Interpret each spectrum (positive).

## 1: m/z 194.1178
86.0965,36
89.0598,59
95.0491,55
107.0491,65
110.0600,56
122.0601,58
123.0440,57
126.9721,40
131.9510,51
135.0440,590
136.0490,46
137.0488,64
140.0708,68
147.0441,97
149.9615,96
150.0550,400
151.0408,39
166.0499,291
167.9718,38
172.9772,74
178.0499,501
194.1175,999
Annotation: The ion is C11H16NO2+. Retention 0.5 min.
Annotated peaks: 86.0965: C5H12N+ loss of C6H4O2 | 95.0491: C6H7O+ loss of C5H9NO | 107.0491: C7H7O+ loss of C4H9NO | 110.0600: C6H8NO+ loss of C5H8O | 122.0601: C7H8NO+ loss of C4H8O | 123.0440: C7H7O2+ loss of C4H9N | 135.0440: C8H7O2+ loss of C3H9N | 140.0708: C7H10NO2+ loss of C4H6 | 150.0550: C8H8NO2+ loss of C3H8 | 194.1175: C11H16NO2+ (precursor)

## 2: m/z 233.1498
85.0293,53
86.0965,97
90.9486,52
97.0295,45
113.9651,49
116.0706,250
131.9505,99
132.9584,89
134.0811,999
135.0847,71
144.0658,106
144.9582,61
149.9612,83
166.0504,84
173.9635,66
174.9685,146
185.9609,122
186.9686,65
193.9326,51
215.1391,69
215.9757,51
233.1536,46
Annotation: C10H21N2O4+; most likely C10H20N2O4 as [M+H]+. No structure assigned. Likely class: Carboxylic acids and derivatives. Retention 0.5 min.
Annotated peaks: 85.0293: C4H5O2+ loss of C6H16N2O2 | 86.0965: C5H12N+ loss of C5H9NO4 | 116.0706: C5H10NO2+ loss of C5H11NO2 | 134.0811: C5H12NO3+ loss of C5H9NO | 144.0658: C6H10NO3+ loss of C4H11NO | 215.1391: C10H19N2O3+ loss of H2O

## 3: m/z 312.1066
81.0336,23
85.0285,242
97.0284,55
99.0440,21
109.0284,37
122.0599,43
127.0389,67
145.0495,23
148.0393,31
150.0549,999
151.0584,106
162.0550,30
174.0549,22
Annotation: Tentative composition C14H18NO7+. This ion alone may not settle the call. Retention 0.5 min.
Annotated peaks: 85.0285: C4H5O2+ | 97.0284: C5H5O2+ | 122.0599: C7H8NO+ loss of C7H10O6 | 127.0389: C6H7O3+ loss of C8H11NO4 | 150.0549: C8H8NO2+ loss of C6H10O5

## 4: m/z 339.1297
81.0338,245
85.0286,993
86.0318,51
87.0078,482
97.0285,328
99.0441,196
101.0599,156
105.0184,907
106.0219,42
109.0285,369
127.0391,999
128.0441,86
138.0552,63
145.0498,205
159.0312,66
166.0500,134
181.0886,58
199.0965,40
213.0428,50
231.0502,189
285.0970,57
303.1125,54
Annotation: C13H23O10+; most likely C13H22O10 as [M+H]+. No structure assigned. Retention 0.6 min.
Annotated peaks: 81.0338: C5H5O+ | 85.0286: C4H5O2+ | 87.0078: C3H3O3+ | 97.0285: C5H5O2+ | 99.0441: C5H7O2+ | 101.0599: C5H9O2+ | 105.0184: C3H5O4+ | 109.0285: C6H5O2+ | 127.0391: C6H7O3+ | 145.0498: C6H9O4+ loss of C7H14O6 | 199.0965: C10H15O4+ loss of C3H8O6 | 285.0970: C13H17O7+ loss of 3 H2O

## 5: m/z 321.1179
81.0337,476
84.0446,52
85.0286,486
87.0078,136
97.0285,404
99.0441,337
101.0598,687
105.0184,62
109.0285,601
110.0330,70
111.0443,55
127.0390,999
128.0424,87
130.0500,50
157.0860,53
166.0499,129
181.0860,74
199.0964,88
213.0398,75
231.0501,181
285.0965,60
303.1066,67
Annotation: The ion is C13H21O9+. Retention 0.7 min.
Annotated peaks: 81.0337: C5H5O+ | 85.0286: C4H5O2+ | 87.0078: C3H3O3+ | 97.0285: C5H5O2+ | 99.0441: C5H7O2+ | 101.0598: C5H9O2+ | 105.0184: C3H5O4+ | 109.0285: C6H5O2+ | 111.0443: C6H7O2+ | 127.0390: C6H7O3+ loss of C7H14O6 | 157.0860: C8H13O3+ loss of C5H8O6 | 181.0860: C10H13O3+ loss of C3H8O6 | 199.0964: C10H15O4+ loss of C3H6O5 | 231.0501: C9H11O7+ loss of C4H10O2 | 285.0965: C13H17O7+ loss of 2 H2O | 303.1066: C13H19O8+ loss of H2O

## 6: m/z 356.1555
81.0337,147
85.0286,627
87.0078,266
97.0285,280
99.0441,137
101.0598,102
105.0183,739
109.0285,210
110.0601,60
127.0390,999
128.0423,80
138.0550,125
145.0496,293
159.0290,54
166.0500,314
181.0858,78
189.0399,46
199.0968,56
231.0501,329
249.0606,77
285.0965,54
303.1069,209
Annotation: The ion is C13H26NO10+. Retention 0.7 min.
Annotated peaks: 81.0337: C5H5O+ | 85.0286: C4H5O2+ | 87.0078: C3H3O3+ | 97.0285: C5H5O2+ | 99.0441: C5H7O2+ | 101.0598: C5H9O2+ | 105.0183: C3H5O4+ | 109.0285: C6H5O2+ | 127.0390: C6H7O3+ | 145.0496: C6H9O4+ | 159.0290: C6H7O5+ loss of C7H19NO5 | 166.0500: C8H8NO3+ loss of C5H18O7 | 181.0858: C10H13O3+ loss of C3H13NO7 | 189.0399: C7H9O6+ loss of C6H17NO4 | 199.0968: C10H15O4+ loss of C3H11NO6 | 285.0965: C13H17O7+ loss of H9NO3 | 303.1069: C13H19O8+ loss of 2 H2O + NH3

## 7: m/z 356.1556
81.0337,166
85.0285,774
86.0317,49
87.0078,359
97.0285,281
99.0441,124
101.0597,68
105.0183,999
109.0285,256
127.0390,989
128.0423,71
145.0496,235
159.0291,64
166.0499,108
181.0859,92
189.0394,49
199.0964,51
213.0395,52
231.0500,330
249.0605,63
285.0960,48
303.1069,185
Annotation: C13H26NO10+; most likely C13H22O10 as [M+NH4]+. No structure assigned. Retention 0.8 min.
Annotated peaks: 81.0337: C5H5O+ | 85.0285: C4H5O2+ | 87.0078: C3H3O3+ | 97.0285: C5H5O2+ | 99.0441: C5H7O2+ | 101.0597: C5H9O2+ | 105.0183: C3H5O4+ | 109.0285: C6H5O2+ | 127.0390: C6H7O3+ | 145.0496: C6H9O4+ | 159.0291: C6H7O5+ loss of C7H19NO5 | 166.0499: C8H8NO3+ loss of C5H18O7 | 181.0859: C10H13O3+ loss of C3H13NO7 | 189.0394: C7H9O6+ loss of C6H17NO4 | 199.0964: C10H15O4+ loss of C3H11NO6 | 285.0960: C13H17O7+ loss of H9NO3 | 303.1069: C13H19O8+ loss of 2 H2O + NH3

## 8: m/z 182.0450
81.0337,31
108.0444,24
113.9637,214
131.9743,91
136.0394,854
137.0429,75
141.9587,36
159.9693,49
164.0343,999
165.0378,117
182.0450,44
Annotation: Formula C8H7NO4, ion [M+H]+. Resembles DIBOA (O=C1C(O)Oc2ccccc2N1O) but not peak for peak; possibly an isomer. Belongs to Organoheterocyclic compounds > Benzoxazines. Retention 0.8 min.
Annotated peaks: 108.0444: C6H6NO+ loss of C2H2O3 | 136.0394: C7H6NO2+ loss of CH2O2 | 164.0343: C8H6NO3+ loss of H2O | 182.0450: C8H8NO4+ (precursor)

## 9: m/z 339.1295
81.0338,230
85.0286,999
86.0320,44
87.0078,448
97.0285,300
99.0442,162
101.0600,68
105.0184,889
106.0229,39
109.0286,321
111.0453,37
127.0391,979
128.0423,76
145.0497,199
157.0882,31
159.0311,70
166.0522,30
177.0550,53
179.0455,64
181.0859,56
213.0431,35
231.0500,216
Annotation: C13H23O10+; most likely C13H22O10 as [M+H]+. No structure assigned. Retention 0.8 min.
Annotated peaks: 81.0338: C5H5O+ | 85.0286: C4H5O2+ | 87.0078: C3H3O3+ | 97.0285: C5H5O2+ | 99.0442: C5H7O2+ | 101.0600: C5H9O2+ | 105.0184: C3H5O4+ | 109.0286: C6H5O2+ | 127.0391: C6H7O3+ | 145.0497: C6H9O4+ loss of C7H14O6 | 177.0550: C10H9O3+ loss of C3H14O7 | 181.0859: C10H13O3+ loss of C3H10O7

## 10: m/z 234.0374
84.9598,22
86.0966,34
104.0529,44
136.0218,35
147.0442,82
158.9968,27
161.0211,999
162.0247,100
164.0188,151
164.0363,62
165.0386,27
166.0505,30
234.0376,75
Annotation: C9H9NNaO5+; most likely C9H9NO5 as [M+Na]+. No structure assigned. This ion alone may not settle the call. Retention 0.8 min.
Annotated peaks: 147.0442: C9H7O2+ loss of H2NNaO3 | 161.0211: C7H6NaO3+ loss of C2H3NO2 | 234.0376: C9H9NNaO5+ (precursor)

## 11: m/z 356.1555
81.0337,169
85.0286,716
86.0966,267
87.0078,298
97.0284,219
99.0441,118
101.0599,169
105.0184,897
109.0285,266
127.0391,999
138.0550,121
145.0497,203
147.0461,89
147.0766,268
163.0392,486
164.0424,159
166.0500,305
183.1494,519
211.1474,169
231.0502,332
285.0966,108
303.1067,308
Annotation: The ion is C13H26NO10+. Retention 0.9 min.
Annotated peaks: 81.0337: C5H5O+ | 85.0286: C4H5O2+ | 87.0078: C3H3O3+ | 97.0284: C5H5O2+ | 99.0441: C5H7O2+ | 101.0599: C5H9O2+ | 105.0184: C3H5O4+ | 109.0285: C6H5O2+ | 127.0391: C6H7O3+ | 145.0497: C6H9O4+ | 163.0392: C9H7O3+ loss of C4H19NO7 | 166.0500: C8H8NO3+ loss of C5H18O7 | 285.0966: C13H17O7+ loss of H9NO3 | 303.1067: C13H19O8+ loss of 2 H2O + NH3

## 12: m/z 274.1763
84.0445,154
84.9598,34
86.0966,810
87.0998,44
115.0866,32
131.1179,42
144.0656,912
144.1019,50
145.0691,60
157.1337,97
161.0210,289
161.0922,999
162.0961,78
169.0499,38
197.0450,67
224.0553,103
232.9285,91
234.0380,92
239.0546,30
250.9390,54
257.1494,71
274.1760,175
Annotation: C12H24N3O4+; most likely C12H23N3O4 as [M+H]+. No structure assigned. Likely class: Carboxylic acids and derivatives. Retention 0.9 min.
Possible structures for C12H23N3O4 [M+H]+ (probability): COC(=O)C(CCC(N)=O)NC(=O)C(N)CC(C)C (in silico): 0.13 | CCC(C)C(N)C(=O)NC(CCC(N)=O)C(=O)OC (in silico): 0.05 | something else: 0.82
Annotated peaks: 84.0445: C4H6NO+ loss of C8H18N2O3 | 86.0966: C5H12N+ loss of C7H12N2O4 | 131.1179: C6H15N2O+ loss of C6H9NO3 | 144.0656: C6H10NO3+ loss of C6H14N2O | 144.1019: C7H14NO2+ loss of C5H10N2O2 | 157.1337: C8H17N2O+ loss of C4H7NO3 | 161.0922: C6H13N2O3+ loss of C6H11NO | 257.1494: C12H21N2O4+ loss of NH3 | 274.1760: C12H24N3O4+ (precursor)

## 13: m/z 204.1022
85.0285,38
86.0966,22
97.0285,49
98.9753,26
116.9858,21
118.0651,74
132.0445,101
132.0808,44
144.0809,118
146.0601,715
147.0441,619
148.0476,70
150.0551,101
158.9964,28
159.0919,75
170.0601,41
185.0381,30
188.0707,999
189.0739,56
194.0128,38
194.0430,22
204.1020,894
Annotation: The ion is C12H14NO2+. Retention 1.2 min.
Possible structures for C12H13NO2 [M+H]+ (probability): N-cyclopropyl-3-(4-hydroxyphenyl)prop-2-enamide, O=C(C=Cc1ccc(O)cc1)NC1CC1: 0.45 | 4-(5-hydroxy-1H-indol-3-yl)butan-2-one, CC(=O)CCc1c[nH]c2ccc(O)cc12: 0.05 | 3-(4-hydroxyphenyl)-N-prop-2-enylprop-2-enamide, C=CCNC(=O)C=Cc1ccc(O)cc1: 0.05 | something else: 0.45
Annotated peaks: 97.0285: C5H5O2+ loss of C7H9N | 118.0651: C8H8N+ loss of C4H6O2 | 132.0445: C8H6NO+ loss of C4H8O | 132.0808: C9H10N+ loss of C3H4O2 | 144.0809: C10H10N+ loss of C2H4O2 | 146.0601: C9H8NO+ loss of C3H6O | 147.0441: C9H7O2+ loss of C3H7N | 150.0551: C8H8NO2+ loss of C4H6 | 170.0601: C11H8NO+ loss of CH6O | 188.0707: C11H10NO2+ loss of CH4 | 204.1020: C12H14NO2+ (precursor)

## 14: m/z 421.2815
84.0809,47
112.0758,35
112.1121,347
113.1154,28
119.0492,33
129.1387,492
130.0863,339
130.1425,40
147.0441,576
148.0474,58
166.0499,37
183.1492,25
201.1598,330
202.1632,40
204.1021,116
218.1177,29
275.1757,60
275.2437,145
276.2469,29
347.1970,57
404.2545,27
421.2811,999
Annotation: C22H37N4O4+; most likely C22H36N4O4 as [M+H]+. No structure assigned. Retention 1.2 min.
Annotated peaks: 84.0809: C5H10N+ | 112.0758: C6H10NO+ | 112.1121: C7H14N+ | 119.0492: C8H7O+ | 129.1387: C7H17N2+ | 130.0863: C6H12NO2+ | 147.0441: C9H7O2+ | 166.0499: C8H8NO3+ | 183.1492: C10H19N2O+ | 201.1598: C10H21N2O2+ | 204.1021: C12H14NO2+ | 218.1177: C13H16NO2+ | 275.1757: C16H23N2O2+ loss of C6H14N2O2 | 275.2437: C13H31N4O2+ loss of C9H6O2 | 347.1970: C19H27N2O4+ loss of C3H10N2 | 404.2545: C22H34N3O4+ loss of NH3 | 421.2811: C22H37N4O4+ (precursor)

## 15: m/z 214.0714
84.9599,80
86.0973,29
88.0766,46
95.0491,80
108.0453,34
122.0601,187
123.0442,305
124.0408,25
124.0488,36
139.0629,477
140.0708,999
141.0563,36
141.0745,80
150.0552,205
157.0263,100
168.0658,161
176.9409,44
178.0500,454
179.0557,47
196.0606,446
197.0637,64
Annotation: C9H12NO5+; most likely C9H11NO5 as [M+H]+. No structure assigned. Retention 1.3 min.
Annotated peaks: 95.0491: C6H7O+ loss of C3H5NO4 | 122.0601: C7H8NO+ loss of C2H4O4 | 123.0442: C7H7O2+ loss of C2H5NO3 | 139.0629: C7H9NO2+• | 140.0708: C7H10NO2+ loss of C2H2O3 | 150.0552: C8H8NO2+ loss of CH2O2 + H2O | 168.0658: C8H10NO3+ loss of CH2O2 | 178.0500: C9H8NO3+ loss of 2 H2O | 196.0606: C9H10NO4+ loss of H2O

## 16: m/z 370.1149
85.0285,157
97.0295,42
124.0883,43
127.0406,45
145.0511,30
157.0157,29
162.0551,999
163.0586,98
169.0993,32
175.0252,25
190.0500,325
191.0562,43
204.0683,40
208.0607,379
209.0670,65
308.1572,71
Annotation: C16H20NO9+; most likely C16H19NO9 as [M+H]+. No structure assigned. Likely class: Indoles and derivatives. Retention 1.4 min.
Possible structures for C16H19NO9 [M+H]+ (probability): 7-hydroxy-2-oxindole-3-acetic acid beta-glucoside, O=C(O)CC1C(=O)Nc2c(OC3OC(CO)C(O)C(O)C3O)cccc21: 0.15 | something else: 0.85
Annotated peaks: 85.0285: C4H5O2+ | 162.0551: C9H8NO2+ | 190.0500: C10H8NO3+ loss of C6H12O6 | 208.0607: C10H10NO4+ loss of C6H10O5

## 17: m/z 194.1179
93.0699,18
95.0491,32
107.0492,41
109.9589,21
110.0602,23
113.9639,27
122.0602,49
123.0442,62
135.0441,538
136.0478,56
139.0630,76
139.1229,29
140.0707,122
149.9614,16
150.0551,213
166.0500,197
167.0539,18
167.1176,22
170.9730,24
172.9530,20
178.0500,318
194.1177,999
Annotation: The ion is C11H16NO2+. Retention 1.4 min.
Annotated peaks: 95.0491: C6H7O+ loss of C5H9NO | 107.0492: C7H7O+ loss of C4H9NO | 110.0602: C6H8NO+ loss of C5H8O | 122.0602: C7H8NO+ loss of C4H8O | 123.0442: C7H7O2+ loss of C4H9N | 135.0441: C8H7O2+ loss of C3H9N | 139.0630: C7H9NO2+• | 140.0707: C7H10NO2+ loss of C4H6 | 150.0551: C8H8NO2+ loss of C3H8 | 194.1177: C11H16NO2+ (precursor)

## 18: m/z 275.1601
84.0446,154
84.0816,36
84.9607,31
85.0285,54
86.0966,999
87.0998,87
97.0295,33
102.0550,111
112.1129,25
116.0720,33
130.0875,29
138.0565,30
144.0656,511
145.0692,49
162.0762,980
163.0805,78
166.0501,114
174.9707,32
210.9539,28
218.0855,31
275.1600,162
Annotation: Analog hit: Leu-Glu | CC(C)CC(N)C(=O)NC(CCC(=O)O)C(=O)O | [M+H]+ | delta +14.0157 | +CH2. 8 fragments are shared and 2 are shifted. Likely C12H22N2O5, observed as [M+H]+. Treat the relationship as a lead only. Retention 1.4 min.
Annotated peaks: 84.0446: C4H6NO+ loss of C8H17NO4 | 84.0816: C5H10N+ loss of C7H13NO5 | 85.0285: C4H5O2+ loss of C8H18N2O3 | 86.0966: C5H12N+ loss of C7H11NO5 | 102.0550: C4H8NO2+ loss of C8H15NO3 | 144.0656: C6H10NO3+ loss of C6H13NO2 | 162.0762: C6H12NO4+ loss of C6H11NO | 275.1600: C12H23N2O5+ (precursor)

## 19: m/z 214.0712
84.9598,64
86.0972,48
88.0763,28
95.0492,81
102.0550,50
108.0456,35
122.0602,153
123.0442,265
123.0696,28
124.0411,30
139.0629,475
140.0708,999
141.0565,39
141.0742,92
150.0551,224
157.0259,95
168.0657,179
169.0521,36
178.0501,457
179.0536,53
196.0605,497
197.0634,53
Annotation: C9H12NO5+; most likely C9H11NO5 as [M+H]+. No structure assigned. Retention 1.4 min.
Annotated peaks: 95.0492: C6H7O+ loss of C3H5NO4 | 102.0550: C4H8NO2+ loss of C5H4O3 | 122.0602: C7H8NO+ loss of C2H4O4 | 123.0442: C7H7O2+ loss of C2H5NO3 | 139.0629: C7H9NO2+• | 140.0708: C7H10NO2+ loss of C2H2O3 | 150.0551: C8H8NO2+ loss of CH2O2 + H2O | 168.0657: C8H10NO3+ loss of CH2O2 | 178.0501: C9H8NO3+ loss of 2 H2O | 196.0605: C9H10NO4+ loss of H2O

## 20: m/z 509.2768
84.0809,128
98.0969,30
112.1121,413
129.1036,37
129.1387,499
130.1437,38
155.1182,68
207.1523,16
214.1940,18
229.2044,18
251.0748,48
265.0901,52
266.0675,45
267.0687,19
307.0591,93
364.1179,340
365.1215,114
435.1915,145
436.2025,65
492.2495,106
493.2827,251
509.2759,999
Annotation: C28H37N4O5+; most likely C28H36N4O5 as [M+H]+. No structure assigned. Retention 1.4 min.
Annotated peaks: 84.0809: C5H10N+ | 98.0969: C6H12N+ | 112.1121: C7H14N+ | 129.1387: C7H17N2+ | 155.1182: C8H15N2O+ | 265.0901: C20H11N+• | 364.1179: C21H18NO5+ loss of C7H19N3 | 435.1915: C25H27N2O5+ loss of C3H10N2 | 492.2495: C28H34N3O5+ loss of NH3 | 509.2759: C28H37N4O5+ (precursor)

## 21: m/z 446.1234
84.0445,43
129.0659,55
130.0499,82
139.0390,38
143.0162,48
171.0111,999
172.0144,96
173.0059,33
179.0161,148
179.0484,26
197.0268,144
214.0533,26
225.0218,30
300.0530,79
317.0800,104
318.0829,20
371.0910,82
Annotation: C17H24N3O9S+; most likely C17H23N3O9S as [M+H]+. No structure assigned. Likely class: Carboxylic acids and derivatives. Retention 1.5 min.
Possible structures for C17H23N3O9S [M+H]+ (probability): COc1cc(O)cc(SCC(NC(=O)CCC(N)C(=O)O)C(=O)NCC(=O)O)c1O: 0.07 | Cc1c(O)cc(O)c(O)c1SCC(NC(=O)CCC(N)C(=O)O)C(=O)NCC(=O)O (in silico): 0.04 | Cc1cc(O)c(O)c(O)c1SCC(NC(=O)CCC(N)C(=O)O)C(=O)NCC(=O)O (in silico): 0.04 | Cc1c(SCC(NC(=O)CCC(N)C(=O)O)C(=O)NCC(=O)O)cc(O)c(O)c1O (in silico): 0.03 | something else: 0.82
Annotated peaks: 84.0445: C4H6NO+ | 129.0659: C5H9N2O2+ | 130.0499: C5H8NO3+ | 143.0162: C6H7O2S+ | 171.0111: C7H7O3S+ | 179.0161: C9H7O2S+ | 197.0268: C9H9O3S+ | 300.0530: C12H14NO6S+ loss of C5H10N2O3 | 317.0800: C12H17N2O6S+ loss of C5H7NO3 | 371.0910: C15H19N2O7S+ loss of C2H5NO2

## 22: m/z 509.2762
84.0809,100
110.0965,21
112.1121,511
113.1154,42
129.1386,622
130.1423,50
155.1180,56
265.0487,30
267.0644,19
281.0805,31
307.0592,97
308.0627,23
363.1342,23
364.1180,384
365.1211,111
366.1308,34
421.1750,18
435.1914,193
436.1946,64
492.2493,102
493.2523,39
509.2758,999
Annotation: C28H37N4O5+; most likely C28H36N4O5 as [M+H]+. No structure assigned. Retention 1.5 min.
Annotated peaks: 84.0809: C5H10N+ | 112.1121: C7H14N+ | 129.1386: C7H17N2+ | 155.1180: C8H15N2O+ | 265.0487: C16H9O4+ | 281.0805: C17H13O4+ | 364.1180: C21H18NO5+ loss of C7H19N3 | 435.1914: C25H27N2O5+ loss of C3H10N2 | 492.2493: C28H34N3O5+ loss of NH3 | 509.2758: C28H37N4O5+ (precursor)

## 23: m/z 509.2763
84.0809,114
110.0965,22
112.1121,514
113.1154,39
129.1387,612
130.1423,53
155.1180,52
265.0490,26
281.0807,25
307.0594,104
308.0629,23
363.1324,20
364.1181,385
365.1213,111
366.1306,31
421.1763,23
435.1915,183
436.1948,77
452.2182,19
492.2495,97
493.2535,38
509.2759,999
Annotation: C28H37N4O5+; most likely C28H36N4O5 as [M+H]+. No structure assigned. Retention 1.6 min.
Annotated peaks: 84.0809: C5H10N+ | 112.1121: C7H14N+ | 129.1387: C7H17N2+ | 155.1180: C8H15N2O+ | 265.0490: C16H9O4+ | 281.0807: C17H13O4+ | 307.0594: C18H11O5+ | 364.1181: C21H18NO5+ loss of C7H19N3 | 435.1915: C25H27N2O5+ loss of C3H10N2 | 492.2495: C28H34N3O5+ loss of NH3 | 509.2759: C28H37N4O5+ (precursor)

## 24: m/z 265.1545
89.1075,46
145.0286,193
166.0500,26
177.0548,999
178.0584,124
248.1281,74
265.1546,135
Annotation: Feruloylputrescine, C14H20N2O3, [M+H]+, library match (level 2). SMILES COc1cc(C=CC(=O)NCCCCN)ccc1O Stereochemistry is not determined. Class: Phenylpropanoids and polyketides > Cinnamic acids and derivatives. Retention 1.6 min.
Annotated peaks: 89.1075: C4H13N2+ from *NCCCCN | 145.0286: C9H5O2+ loss of C5H16N2O | 177.0548: C10H9O3+ feruloyl acylium | 248.1281: C14H18NO3+ loss of NH3 | 265.1546: C14H21N2O3+ (precursor)

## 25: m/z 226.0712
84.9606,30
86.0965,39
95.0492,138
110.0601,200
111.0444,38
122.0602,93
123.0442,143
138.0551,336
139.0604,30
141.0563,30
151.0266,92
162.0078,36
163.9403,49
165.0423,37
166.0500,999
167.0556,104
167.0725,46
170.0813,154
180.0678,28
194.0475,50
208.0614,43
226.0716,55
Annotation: C10H12NO5+; most likely C10H11NO5 as [M+H]+. No structure assigned. Retention 1.6 min.
Annotated peaks: 95.0492: C6H7O+ loss of C4H5NO4 | 110.0601: C6H8NO+ loss of C4H4O4 | 122.0602: C7H8NO+ loss of C3H4O4 | 123.0442: C7H7O2+ loss of C3H5NO3 | 138.0551: C7H8NO2+ loss of C3H4O3 | 166.0500: C8H8NO3+ loss of C2H4O2 | 170.0813: C8H12NO3+ loss of C2O2 | 208.0614: C10H10NO4+ loss of H2O | 226.0716: C10H12NO5+ (precursor)

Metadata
Sample origin: Zea mays with Bacillus subtilis
Instrument: Q-Exactive
Preparation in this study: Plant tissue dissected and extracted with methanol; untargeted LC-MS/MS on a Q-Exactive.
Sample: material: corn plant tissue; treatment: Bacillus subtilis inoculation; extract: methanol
Project: Corn-Bacillus Interaction V
